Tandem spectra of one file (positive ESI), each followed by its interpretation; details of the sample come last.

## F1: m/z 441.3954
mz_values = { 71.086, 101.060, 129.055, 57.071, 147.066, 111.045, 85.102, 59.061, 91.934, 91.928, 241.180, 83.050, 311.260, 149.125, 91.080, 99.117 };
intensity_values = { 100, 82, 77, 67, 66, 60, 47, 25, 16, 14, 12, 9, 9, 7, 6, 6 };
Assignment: Ion C27H53O4+, likely [M+H]+ of C27H52O4; structure open. Retention 0.1 min.
Annotated peaks: m/z 57.071 C4H9+ | m/z 71.086 C5H11+ | m/z 83.050 C5H7O+ | m/z 85.102 C6H13+ | m/z 99.117 C7H15+ | m/z 101.060 C5H9O2+ | m/z 111.045 C6H7O2+ | m/z 129.055 C6H9O3+ | m/z 147.066 C6H11O4+ | m/z 241.180 C14H25O3+ | m/z 311.260 C19H35O3+
Structure candidates for C27H52O4 [M+H]+, most likely first: 14% CCCCCCCCCCCCCOC(=O)CCCCC(=O)OCCCCCCCC (in silico) | 86% none of these

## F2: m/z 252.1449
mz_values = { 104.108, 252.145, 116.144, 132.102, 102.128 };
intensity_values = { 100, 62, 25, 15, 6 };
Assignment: Best ion formula, uncertain: C10H22NO6+. Retention 1.6 min.
Annotated peaks: m/z 102.128 C6H16N+ | m/z 104.108 C5H14NO+ | m/z 116.144 C7H18N+ | m/z 132.102 C6H14NO2+ | m/z 252.145 precursor

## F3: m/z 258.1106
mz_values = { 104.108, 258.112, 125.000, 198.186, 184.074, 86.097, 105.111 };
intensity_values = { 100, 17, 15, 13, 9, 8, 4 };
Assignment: [M+H]+, C8H20NO6P, C[N+](C)(C)CCOP(=O)([O-])OCC(O)CO, Glycero-3-phosphocholine [level 2] No standard was run, so an isomer is possible. (Lipids and lipid-like molecules > Glycerophospholipids). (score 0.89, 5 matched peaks). Retention 1.6 min.
Annotated peaks: m/z 86.097 C5H12N+ | m/z 104.108 C5H14NO+ | m/z 125.000 C2H6O4P+ | m/z 184.074 C5H15NO4P+ | m/z 258.112 precursor

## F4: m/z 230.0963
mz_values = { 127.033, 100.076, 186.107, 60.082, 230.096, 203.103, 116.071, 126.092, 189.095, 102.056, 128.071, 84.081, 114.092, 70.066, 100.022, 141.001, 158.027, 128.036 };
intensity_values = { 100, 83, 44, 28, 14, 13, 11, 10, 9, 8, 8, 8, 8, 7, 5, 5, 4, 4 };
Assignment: Composition C9H16N3O2S+; not identified further. Class: Carboxylic acids and derivatives. Retention 1.6 min.
Annotated peaks: m/z 60.082 C3H10N+ | m/z 70.066 C4H8N+ | m/z 84.081 C5H10N+ | m/z 100.022 C4H6NS+ | m/z 100.076 C5H10NO+ | m/z 102.056 C4H8NO2+ | m/z 114.092 C6H12NO+ | m/z 116.071 C5H10NO2+ | m/z 126.092 C7H12NO+ | m/z 127.033 C5H7N2S+ | m/z 128.071 C6H10NO2+ | m/z 141.001 C6H5O2S+ | m/z 158.027 C6H8NO2S+ | m/z 186.107 C8H16N3S+ | m/z 230.096 precursor

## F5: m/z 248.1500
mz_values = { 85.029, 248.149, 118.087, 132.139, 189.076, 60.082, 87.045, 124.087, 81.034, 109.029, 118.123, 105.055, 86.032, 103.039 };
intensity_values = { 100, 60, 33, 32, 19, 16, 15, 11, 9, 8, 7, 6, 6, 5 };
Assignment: CAR 4:0;O, C11H21NO5, [M+H]+; acylcarnitine by its class-specific fragments. Retention 1.6 min.
Annotated peaks: m/z 60.082 C3H10N+ | m/z 81.034 C5H5O+ | m/z 85.029 C4H5O2+ | m/z 87.045 C4H7O2+ | m/z 103.039 C4H7O3+ | m/z 105.055 C4H9O3+ | m/z 109.029 C6H5O2+ | m/z 118.087 C5H12NO2+ | m/z 118.123 C6H16NO+ | m/z 132.139 C7H18NO+ | m/z 189.076 C8H13O5+ | m/z 248.149 precursor

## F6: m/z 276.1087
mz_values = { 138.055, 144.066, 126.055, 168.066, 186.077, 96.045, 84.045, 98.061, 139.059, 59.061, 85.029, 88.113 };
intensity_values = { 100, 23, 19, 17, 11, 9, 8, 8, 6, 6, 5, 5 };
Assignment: Composition C11H18NO7+; not identified further. Class: Organooxygen compounds. Retention 1.6 min.
Annotated peaks: m/z 84.045 C4H6NO+ | m/z 85.029 C4H5O2+ | m/z 88.113 C5H14N+ | m/z 96.045 C5H6NO+ | m/z 98.061 C5H8NO+ | m/z 126.055 C6H8NO2+ | m/z 138.055 C7H8NO2+ | m/z 144.066 C6H10NO3+ | m/z 168.066 C8H10NO3+ | m/z 186.077 C8H12NO4+

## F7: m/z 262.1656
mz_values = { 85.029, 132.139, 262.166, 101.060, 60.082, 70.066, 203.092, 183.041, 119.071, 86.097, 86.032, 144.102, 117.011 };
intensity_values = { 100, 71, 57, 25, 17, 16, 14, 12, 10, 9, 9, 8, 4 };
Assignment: Lipid: CAR 5:0;O (C12H23NO5, [M+H]+). Retention 1.7 min.
Annotated peaks: m/z 60.082 C3H10N+ | m/z 70.066 C4H8N+ | m/z 85.029 C4H5O2+ | m/z 86.097 C5H12N+ | m/z 101.060 C5H9O2+ | m/z 119.071 C5H11O3+ | m/z 132.139 C7H18NO+ | m/z 144.102 C7H14NO2+ | m/z 203.092 C9H15O5+ | m/z 262.166 precursor

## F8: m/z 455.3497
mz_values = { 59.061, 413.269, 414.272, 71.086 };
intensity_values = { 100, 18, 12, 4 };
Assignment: Composition C25H47N2O5+; not identified further. Another ion of the same compound would help confirm this. Retention 3.5 min.
Annotated peaks: m/z 59.061 C2H7N2+ | m/z 71.086 C5H11+

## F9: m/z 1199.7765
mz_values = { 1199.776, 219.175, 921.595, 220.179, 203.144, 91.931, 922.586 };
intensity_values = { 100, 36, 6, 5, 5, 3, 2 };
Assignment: [M+Na]+ of C73H108O12: Antioxidant 1010, CC(C)(C)c1cc(CCC(=O)OCC(COC(=O)CCc2cc(C(C)(C)C)c(O)c(C(C)(C)C)c2)(COC(=O)CCc2cc(C(C)(C)C)c(O)c(C(C)(C)C)c2)COC(=O)CCc2cc(C(C)(C)C)c(O)c(C(C)(C)C)c2)cc(C(C)(C)C)c1O. Retention 12.4 min.
Annotated peaks: m/z 203.144 C14H19O+ | m/z 219.175 C15H23O+ | m/z 1199.776 precursor
Structure candidates for C73H108O12 [M+Na]+, most likely first: 94% Antioxidant 1010, CC(C)(C)c1cc(CCC(=O)OCC(COC(=O)CCc2cc(C(C)(C)C)c(O)c(C(C)(C)C)c2)(COC(=O)CCc2cc(C(C)(C)C)c(O)c(C(C)(C)C)c2)COC(=O)CCc2cc(C(C)(C)C)c(O)c(C(C)(C)C)c2)cc(C(C)(C)C)c1O | 6% none of these

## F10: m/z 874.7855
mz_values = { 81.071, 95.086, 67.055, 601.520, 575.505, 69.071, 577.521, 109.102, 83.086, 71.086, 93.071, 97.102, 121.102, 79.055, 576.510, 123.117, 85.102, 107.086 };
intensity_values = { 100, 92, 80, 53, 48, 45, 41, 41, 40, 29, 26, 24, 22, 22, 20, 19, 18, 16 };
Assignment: Lipid: TG 52:3 (C55H100O6, [M+NH4]+). Retention 12.4 min.
Annotated peaks: m/z 67.055 C5H7+ | m/z 69.071 C5H9+ | m/z 71.086 C5H11+ | m/z 79.055 C6H7+ | m/z 81.071 C6H9+ | m/z 83.086 C6H11+ | m/z 85.102 C6H13+ | m/z 93.071 C7H9+ | m/z 95.086 C7H11+ | m/z 97.102 C7H13+ | m/z 107.086 C8H11+ | m/z 109.102 C8H13+ | m/z 121.102 C9H13+ | m/z 123.117 C9H15+ | m/z 575.505 C37H67O4+ | m/z 577.521 C37H69O4+ | m/z 601.520 C39H69O4+

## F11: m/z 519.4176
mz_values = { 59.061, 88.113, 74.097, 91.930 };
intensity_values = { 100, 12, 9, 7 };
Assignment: Best formula C31H54N2O4 as [M+H]+; not identified further. Retention 12.6 min.
Annotated peaks: m/z 59.061 C2H7N2+ | m/z 74.097 C4H12N+ | m/z 88.113 C5H14N+

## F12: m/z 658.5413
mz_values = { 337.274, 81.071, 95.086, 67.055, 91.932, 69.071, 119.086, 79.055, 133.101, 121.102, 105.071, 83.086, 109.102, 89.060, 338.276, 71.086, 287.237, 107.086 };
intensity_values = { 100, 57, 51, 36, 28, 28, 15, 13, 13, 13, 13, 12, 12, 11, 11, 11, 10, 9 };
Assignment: Ion C41H72NO5+, likely [M+NH4]+ of C41H68O5; structure open. Class: Glycerolipids. Retention 13.0 min.
Annotated peaks: m/z 67.055 C5H7+ | m/z 69.071 C5H9+ | m/z 71.086 C5H11+ | m/z 79.055 C6H7+ | m/z 81.071 C6H9+ | m/z 83.086 C6H11+ | m/z 95.086 C7H11+ | m/z 105.071 C8H9+ | m/z 107.086 C8H11+ | m/z 109.102 C8H13+ | m/z 119.086 C9H11+ | m/z 121.102 C9H13+ | m/z 133.101 C10H13+ | m/z 287.237 C20H31O+ | m/z 337.274 C21H37O3+

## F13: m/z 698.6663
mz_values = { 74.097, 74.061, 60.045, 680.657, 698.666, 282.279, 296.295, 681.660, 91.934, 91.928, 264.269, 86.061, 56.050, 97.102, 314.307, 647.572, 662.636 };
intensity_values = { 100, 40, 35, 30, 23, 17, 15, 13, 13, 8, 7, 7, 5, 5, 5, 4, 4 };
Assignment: Ion C43H88NO5+, likely [M+H]+ of C43H87NO5; structure open. Class: Sphingolipids. Retention 14.9 min.
Annotated peaks: m/z 56.050 C3H6N+ | m/z 60.045 C2H6NO+ | m/z 74.061 C3H8NO+ | m/z 74.097 C4H12N+ | m/z 86.061 C4H8NO+ | m/z 97.102 C7H13+ | m/z 264.269 C18H34N+ | m/z 282.279 C18H36NO+ | m/z 296.295 C19H38NO+ | m/z 314.307 C19H40NO2+ | m/z 680.657 C43H86NO4+ | m/z 698.666 precursor

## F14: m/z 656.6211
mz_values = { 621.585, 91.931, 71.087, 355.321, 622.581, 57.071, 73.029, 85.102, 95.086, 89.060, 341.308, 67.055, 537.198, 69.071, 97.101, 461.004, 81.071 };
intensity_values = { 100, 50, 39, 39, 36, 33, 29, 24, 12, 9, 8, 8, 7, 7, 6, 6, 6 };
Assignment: Composition C40H82NO5+; not identified further. Class: Glycerolipids. Retention 15.1 min.
Annotated peaks: m/z 57.071 C4H9+ | m/z 67.055 C5H7+ | m/z 69.071 C5H9+ | m/z 71.087 C5H11+ | m/z 73.029 C3H5O2+ | m/z 81.071 C6H9+ | m/z 85.102 C6H13+ | m/z 95.086 C7H11+ | m/z 97.101 C7H13+ | m/z 341.308 C21H41O3+ | m/z 355.321 C22H43O3+ | m/z 621.585 C40H77O4+ | m/z 622.581 C39H76NO4+

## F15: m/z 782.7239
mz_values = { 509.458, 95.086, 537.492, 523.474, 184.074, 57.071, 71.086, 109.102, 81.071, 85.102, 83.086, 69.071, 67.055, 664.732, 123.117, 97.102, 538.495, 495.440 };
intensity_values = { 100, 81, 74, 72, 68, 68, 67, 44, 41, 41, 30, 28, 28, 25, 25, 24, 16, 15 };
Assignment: [M+NH4]+ of TG 45:0, C48H92O6 (rule-based lipid annotation). Retention 16.2 min.
Annotated peaks: m/z 57.071 C4H9+ | m/z 67.055 C5H7+ | m/z 69.071 C5H9+ | m/z 71.086 C5H11+ | m/z 81.071 C6H9+ | m/z 83.086 C6H11+ | m/z 85.102 C6H13+ | m/z 95.086 C7H11+ | m/z 97.102 C7H13+ | m/z 109.102 C8H13+ | m/z 123.117 C9H15+ | m/z 509.458 C32H61O4+ | m/z 523.474 C33H63O4+ | m/z 537.492 C34H65O4+

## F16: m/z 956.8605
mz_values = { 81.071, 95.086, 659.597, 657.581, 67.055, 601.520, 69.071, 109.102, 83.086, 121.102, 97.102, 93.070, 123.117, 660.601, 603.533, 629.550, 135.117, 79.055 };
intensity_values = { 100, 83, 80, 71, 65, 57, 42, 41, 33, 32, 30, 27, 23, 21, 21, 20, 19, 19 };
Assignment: Ion C61H114NO6+, likely [M+NH4]+ of C61H110O6; structure open. Class: Glycerolipids. Retention 17.1 min.
Annotated peaks: m/z 67.055 C5H7+ | m/z 69.071 C5H9+ | m/z 79.055 C6H7+ | m/z 81.071 C6H9+ | m/z 83.086 C6H11+ | m/z 93.070 C7H9+ | m/z 95.086 C7H11+ | m/z 97.102 C7H13+ | m/z 109.102 C8H13+ | m/z 121.102 C9H13+ | m/z 123.117 C9H15+ | m/z 135.117 C10H15+ | m/z 601.520 C39H69O4+ | m/z 659.597 C43H79O4+

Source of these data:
Source: Homo sapiens
MS platform: Q-Exactive
Preparation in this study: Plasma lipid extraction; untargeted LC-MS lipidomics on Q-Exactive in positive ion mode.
Clinical group: normal control
Material: plasma
Method: positive mode LC-MS, Q-Exactive
Project: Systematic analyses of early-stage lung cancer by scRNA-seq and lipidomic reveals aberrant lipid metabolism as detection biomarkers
